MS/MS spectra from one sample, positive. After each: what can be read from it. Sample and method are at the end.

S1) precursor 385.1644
68.997		4.6 = C3HO2+
105.070		2.8
133.065		3.4
137.096		2.8
151.075		12.1 = C9H11O2+
161.060		4.0
165.091		26.8 = C10H13O2+
175.075		8.4 = C11H11O2+
177.055		2.4
193.086		100.0 = C11H13O3+
194.089		6.9
211.096		6.9 = C11H15O4+
245.117		13.1 = C15H17O3+
325.142		3.5
343.153		3.1
369.100		2.3
385.166		6.9 = C22H25O6+ precursor
-> Formula only (level 4): ion C22H25O6+; adduct uncertain. Retention 3.2 min.

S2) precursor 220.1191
69.070		17.2 = C5H9+
152.057		100.0 = C5H6N5O+ (loss of C5H8)
153.061		2.1
159.117		3.3
164.056		36.5 = C6H6N5O+ (loss of C4H8)
220.119		38.2 = C10H14N5O+ precursor
-> Ion C10H14N5O+, likely [M+H]+ of C10H13N5O; structure open. (p = 0.97). Retention 3.2 min.
Candidates for C10H13N5O [M+H]+, with the chance of each: 8-oxo-isopentenyladenine, CC(C)=CCNc1ncnc2[nH]c(=O)[nH]c12, p=42%; 6-(3-methylbut-2-enylimino)-3,5-dihydropurin-2-one, CC(C)=CCN=C1NC(=O)NC2=NC=NC21, p=18%; something else, p=40%

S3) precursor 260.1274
81.070		1.5
86.096		1.5
123.117		1.5
124.039		2.2
134.060		2.3
151.073		1.4
163.073		2.3
165.090		1.9
172.076		1.7
177.091		6.7 = C11H13O2+ (loss of C4H5NO)
181.083		1.5
198.092		1.7
200.071		1.6
205.086		7.3 = C12H13O3+ (loss of C3H5N)
211.096		1.5
215.069		1.5
217.085		2.8 = C13H13O3+ (loss of C2H5N)
218.117		2.4
219.065		2.6
223.144		2.4
232.096		11.7 = C13H14NO3+ (loss of C2H4)
233.080		2.1
241.066		2.2
241.155		1.4
242.117		65.3 = C15H16NO2+ (loss of H2O)
243.064		2.5
243.121		6.1
260.128		100.0 = C15H18NO3+ precursor
-> Composition C15H18NO3+; not identified further. (p = 1.00). Retention 3.3 min.

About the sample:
Sample origin: Alternaria
MS platform: Q Exactive
Preparation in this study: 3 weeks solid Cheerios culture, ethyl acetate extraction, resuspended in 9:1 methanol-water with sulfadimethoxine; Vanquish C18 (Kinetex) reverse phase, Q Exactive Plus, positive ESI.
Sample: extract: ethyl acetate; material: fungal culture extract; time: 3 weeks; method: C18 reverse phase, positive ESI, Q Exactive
Data set: Chemical and Genetic Fungal Diversity
